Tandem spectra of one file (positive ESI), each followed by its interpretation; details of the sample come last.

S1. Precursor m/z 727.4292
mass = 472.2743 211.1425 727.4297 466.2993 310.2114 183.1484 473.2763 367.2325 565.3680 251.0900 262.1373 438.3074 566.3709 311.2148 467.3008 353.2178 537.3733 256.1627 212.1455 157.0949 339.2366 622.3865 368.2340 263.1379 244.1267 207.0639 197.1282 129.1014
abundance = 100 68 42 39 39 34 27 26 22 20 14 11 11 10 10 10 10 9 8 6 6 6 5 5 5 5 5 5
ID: Unassigned. Retention time: 233 s.

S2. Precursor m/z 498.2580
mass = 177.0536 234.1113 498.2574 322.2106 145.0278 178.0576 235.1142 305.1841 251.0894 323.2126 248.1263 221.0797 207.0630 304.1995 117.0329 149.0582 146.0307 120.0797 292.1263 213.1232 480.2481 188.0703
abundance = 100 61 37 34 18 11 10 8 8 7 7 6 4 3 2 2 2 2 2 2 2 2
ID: Diagnostic: 177.0536 feruloyl acylium. C27H35N3O6, [M+H]+: Di-feruloyl-spermidine or an isomer (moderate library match). COc1cc(C=CC(=O)NCCCNCCCCNC(=O)C=Cc2ccc(O)c(OC)c2)ccc1O. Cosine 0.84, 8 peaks. Retention time: 236 s.

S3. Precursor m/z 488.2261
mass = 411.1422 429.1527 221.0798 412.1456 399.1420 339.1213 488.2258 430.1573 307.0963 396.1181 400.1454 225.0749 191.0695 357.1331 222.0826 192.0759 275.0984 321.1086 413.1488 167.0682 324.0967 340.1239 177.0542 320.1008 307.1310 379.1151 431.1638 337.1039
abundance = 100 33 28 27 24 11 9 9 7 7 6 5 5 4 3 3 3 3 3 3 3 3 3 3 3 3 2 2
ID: Unknown. Retention time: 236 s.

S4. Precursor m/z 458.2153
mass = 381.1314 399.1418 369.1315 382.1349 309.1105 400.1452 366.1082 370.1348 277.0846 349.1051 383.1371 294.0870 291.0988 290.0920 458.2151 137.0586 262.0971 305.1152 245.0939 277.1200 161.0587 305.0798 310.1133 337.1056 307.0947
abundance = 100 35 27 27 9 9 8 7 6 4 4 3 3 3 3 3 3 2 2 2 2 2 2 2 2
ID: No confident match or formula. Retention time: 237 s.

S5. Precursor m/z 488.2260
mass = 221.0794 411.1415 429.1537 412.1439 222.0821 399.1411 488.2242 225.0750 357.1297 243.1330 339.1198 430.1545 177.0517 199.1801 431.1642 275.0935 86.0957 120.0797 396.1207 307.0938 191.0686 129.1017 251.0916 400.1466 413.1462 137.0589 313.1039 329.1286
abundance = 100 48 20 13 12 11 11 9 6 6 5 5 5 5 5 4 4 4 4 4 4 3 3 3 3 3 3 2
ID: Not annotated. Retention time: 237 s.

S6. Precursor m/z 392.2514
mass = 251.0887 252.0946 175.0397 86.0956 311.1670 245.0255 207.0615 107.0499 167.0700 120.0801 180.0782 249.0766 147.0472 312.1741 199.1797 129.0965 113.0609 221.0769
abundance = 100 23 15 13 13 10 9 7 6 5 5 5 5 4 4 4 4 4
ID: Unassigned. Retention time: 241 s.

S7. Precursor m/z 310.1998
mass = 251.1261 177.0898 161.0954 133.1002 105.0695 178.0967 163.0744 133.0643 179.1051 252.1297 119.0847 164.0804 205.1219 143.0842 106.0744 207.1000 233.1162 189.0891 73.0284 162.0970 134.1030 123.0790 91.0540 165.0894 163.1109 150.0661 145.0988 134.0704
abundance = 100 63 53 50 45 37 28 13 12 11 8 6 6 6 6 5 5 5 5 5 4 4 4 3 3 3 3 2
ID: Main product ions: 251.1261 C14H19O4+, 177.0898 C11H13O2+, 161.0954 C11H13O+, 133.1002 C10H13+. The ion is C17H28NO4+. Retention time: 242 s.

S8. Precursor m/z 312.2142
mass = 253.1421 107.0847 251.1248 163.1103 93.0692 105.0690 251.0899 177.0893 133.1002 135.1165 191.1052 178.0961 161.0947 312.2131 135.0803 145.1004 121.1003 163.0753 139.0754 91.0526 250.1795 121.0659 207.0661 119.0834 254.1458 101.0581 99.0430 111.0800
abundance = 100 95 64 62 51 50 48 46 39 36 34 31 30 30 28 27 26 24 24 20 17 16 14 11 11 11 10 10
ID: Assigned ions: 253.1421 C14H21O4+, 107.0847 C8H11+. The ion is C17H30NO4+. Retention time: 245 s.

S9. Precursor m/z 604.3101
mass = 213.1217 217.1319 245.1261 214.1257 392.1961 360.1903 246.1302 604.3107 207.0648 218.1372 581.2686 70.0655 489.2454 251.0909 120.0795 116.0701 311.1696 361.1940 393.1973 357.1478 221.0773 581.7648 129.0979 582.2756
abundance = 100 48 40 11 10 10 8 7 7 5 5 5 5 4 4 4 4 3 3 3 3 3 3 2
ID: Fragments: 489.2454 C28H33N4O4+, 217.1319 C13H17N2O+, 213.1217 C10H17N2O3+, 120.0795 C8H10N+, 116.0701 C5H10NO2+, 70.0655 C4H8N+. Likely formula C33H41N5O6 ([M+H]+, ion C33H42N5O6+). Class: Polypeptides. Retention time: 249 s.
Chance of each structure for C33H41N5O6 [M+H]+: 0.17 NC(Cc1ccccc1)C(=O)N1CCCC1C(=O)NC(Cc1ccccc1)C(=O)N1CCCC1C(=O)N1CCCC1C(=O)O (in silico) | 0.04 O=C(NC(Cc1ccccc1)C(=O)NC(Cc1ccccc1)C(=O)N1CCCC1C(=O)N1CCCC1C(=O)O)C1CCCN1 (in silico) | 0.79 something else

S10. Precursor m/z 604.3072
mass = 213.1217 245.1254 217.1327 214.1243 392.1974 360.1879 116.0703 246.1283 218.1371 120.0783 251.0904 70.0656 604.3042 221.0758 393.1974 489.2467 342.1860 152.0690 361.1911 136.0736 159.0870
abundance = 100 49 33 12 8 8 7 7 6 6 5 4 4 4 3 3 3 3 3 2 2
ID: Peaks explained: 217.1327 C13H17N2O+, 213.1217 C10H17N2O3+, 116.0703 C5H10NO2+. Likely formula C33H41N5O6 ([M+H]+, ion C33H42N5O6+). Class: Polypeptides. Retention time: 254 s.
Chance of each structure for C33H41N5O6 [M+H]+: 0.17 NC(Cc1ccccc1)C(=O)N1CCCC1C(=O)NC(Cc1ccccc1)C(=O)N1CCCC1C(=O)N1CCCC1C(=O)O (in silico) | 0.04 O=C(NC(Cc1ccccc1)C(=O)NC(Cc1ccccc1)C(=O)N1CCCC1C(=O)N1CCCC1C(=O)O)C1CCCN1 (in silico) | 0.79 something else

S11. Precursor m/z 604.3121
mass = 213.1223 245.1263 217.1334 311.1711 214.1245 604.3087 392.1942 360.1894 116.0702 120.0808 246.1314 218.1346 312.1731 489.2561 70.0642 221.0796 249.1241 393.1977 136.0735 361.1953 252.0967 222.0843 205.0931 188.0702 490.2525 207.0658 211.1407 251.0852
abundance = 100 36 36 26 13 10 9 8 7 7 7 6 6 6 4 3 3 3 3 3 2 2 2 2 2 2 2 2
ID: Fragments: 217.1334 C13H17N2O+, 213.1223 C10H17N2O3+, 120.0808 C8H10N+, 116.0702 C5H10NO2+. Likely formula C33H41N5O6 ([M+H]+, ion C33H42N5O6+). Class: Polypeptides. Retention time: 256 s.
Chance of each structure for C33H41N5O6 [M+H]+: 0.17 NC(Cc1ccccc1)C(=O)N1CCCC1C(=O)NC(Cc1ccccc1)C(=O)N1CCCC1C(=O)N1CCCC1C(=O)O (in silico) | 0.04 O=C(NC(Cc1ccccc1)C(=O)NC(Cc1ccccc1)C(=O)N1CCCC1C(=O)N1CCCC1C(=O)O)C1CCCN1 (in silico) | 0.79 something else

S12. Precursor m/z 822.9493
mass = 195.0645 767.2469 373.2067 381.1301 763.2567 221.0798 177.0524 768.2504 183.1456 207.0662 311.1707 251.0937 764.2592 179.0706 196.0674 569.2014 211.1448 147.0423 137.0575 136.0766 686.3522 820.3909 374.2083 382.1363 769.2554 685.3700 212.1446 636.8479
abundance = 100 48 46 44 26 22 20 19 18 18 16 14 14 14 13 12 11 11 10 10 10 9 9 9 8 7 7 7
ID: Unknown. Retention time: 259 s.

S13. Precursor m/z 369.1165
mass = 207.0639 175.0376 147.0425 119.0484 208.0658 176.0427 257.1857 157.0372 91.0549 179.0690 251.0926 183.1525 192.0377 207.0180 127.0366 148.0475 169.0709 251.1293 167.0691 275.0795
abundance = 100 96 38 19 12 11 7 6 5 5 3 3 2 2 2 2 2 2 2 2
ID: Fragment formulas: 207.0639 C11H11O4+, 179.0690 C10H11O3+, 175.0376 C10H7O3+, 147.0425 C9H7O2+, 119.0484 C8H7O+, 91.0549 C7H7+. The ion is C17H21O9+. Class: Cinnamic acids and derivatives. Retention time: 265 s.

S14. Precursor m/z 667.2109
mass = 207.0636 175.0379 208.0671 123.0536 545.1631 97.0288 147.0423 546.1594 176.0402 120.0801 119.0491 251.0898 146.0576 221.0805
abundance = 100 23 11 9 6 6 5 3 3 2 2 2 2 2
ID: No confident match or formula. Retention time: 266 s.

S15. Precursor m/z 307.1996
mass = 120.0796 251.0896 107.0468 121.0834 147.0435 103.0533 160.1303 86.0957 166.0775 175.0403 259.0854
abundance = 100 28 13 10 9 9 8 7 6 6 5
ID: Peaks explained: 120.0796 C8H10N+, 107.0468 C2H7N2O3+. Likely formula C17H26N2O3 ([M+H]+, ion C17H27N2O3+). Retention time: 267 s.
Chance of each structure for C17H26N2O3 [M+H]+: 0.20 CCOC(=O)C(CC(C)C)NC(=O)C(N)Cc1ccccc1 (in silico) | 0.80 something else

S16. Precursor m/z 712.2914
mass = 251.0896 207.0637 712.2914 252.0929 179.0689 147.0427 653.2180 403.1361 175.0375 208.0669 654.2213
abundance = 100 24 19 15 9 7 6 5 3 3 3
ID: No annotation. Retention time: 275 s.

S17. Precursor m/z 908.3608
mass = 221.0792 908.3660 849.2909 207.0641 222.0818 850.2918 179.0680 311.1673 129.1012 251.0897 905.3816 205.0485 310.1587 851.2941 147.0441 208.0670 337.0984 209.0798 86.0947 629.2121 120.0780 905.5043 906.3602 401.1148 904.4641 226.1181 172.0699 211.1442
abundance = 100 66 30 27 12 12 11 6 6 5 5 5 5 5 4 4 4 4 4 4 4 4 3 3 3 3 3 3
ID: Not annotated. Retention time: 280 s.

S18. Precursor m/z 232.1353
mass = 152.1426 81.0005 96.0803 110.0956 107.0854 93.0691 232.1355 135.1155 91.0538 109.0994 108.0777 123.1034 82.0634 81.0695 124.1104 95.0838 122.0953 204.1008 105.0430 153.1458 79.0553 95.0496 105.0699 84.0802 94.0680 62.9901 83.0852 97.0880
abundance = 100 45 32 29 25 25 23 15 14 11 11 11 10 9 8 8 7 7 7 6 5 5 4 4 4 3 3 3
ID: Main product ions: 152.1426 C10H18N+, 96.0803 C6H10N+, 81.0005 CH5O2S+. Likely formula C11H21NO2S ([M+H]+, ion C11H22NO2S+). Retention time: 297 s.
Chance of each structure for C11H21NO2S [M+H]+: 0.21 Rorifone, CS(=O)(=O)CCCCCCCCCC#N | 0.79 something else

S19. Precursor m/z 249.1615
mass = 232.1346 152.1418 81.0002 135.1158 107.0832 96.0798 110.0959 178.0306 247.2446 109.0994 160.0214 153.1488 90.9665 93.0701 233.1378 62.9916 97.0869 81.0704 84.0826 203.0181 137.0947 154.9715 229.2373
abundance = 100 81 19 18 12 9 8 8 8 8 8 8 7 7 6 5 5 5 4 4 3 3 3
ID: Peaks explained: 232.1346 C11H22NO2S+, 152.1418 C10H18N+, 135.1158 C10H15+, 81.0002 CH5O2S+. Likely formula C11H21NO2S ([M+NH4]+, ion C11H25N2O2S+). Retention time: 298 s.
Chance of each structure for C11H21NO2S [M+NH4]+: 0.45 Rorifone, CS(=O)(=O)CCCCCCCCCC#N | 0.55 something else

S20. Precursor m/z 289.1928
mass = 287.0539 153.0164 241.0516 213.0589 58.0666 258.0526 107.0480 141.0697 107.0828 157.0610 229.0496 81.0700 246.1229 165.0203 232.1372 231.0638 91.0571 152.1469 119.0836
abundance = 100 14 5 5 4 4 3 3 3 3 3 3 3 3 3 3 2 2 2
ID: Unassigned. Retention time: 300 s.

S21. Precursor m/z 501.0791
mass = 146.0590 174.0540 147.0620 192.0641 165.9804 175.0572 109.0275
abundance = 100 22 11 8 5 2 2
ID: Unassigned. Retention time: 303 s.

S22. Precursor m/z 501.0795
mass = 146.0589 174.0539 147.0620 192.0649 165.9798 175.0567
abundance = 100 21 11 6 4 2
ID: No confident match or formula. Retention time: 304 s.

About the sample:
Source given for the study: food metagenome
Acquired on: maXis
Study design: A test dataset of diverse food samples (plant, meat, dairy, fish, processed foods) analysed by untargeted LC-MS/MS for a food ontology and metabolomics workshop. Each run is a different food item; no experimental intervention is designed.
Preparation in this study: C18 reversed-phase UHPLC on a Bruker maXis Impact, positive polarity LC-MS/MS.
Run details: setting: food; method: maXis Impact C18 RP-UHPLC positive mode; material: dijon mustard
Study: GFOP CMI workshop test data
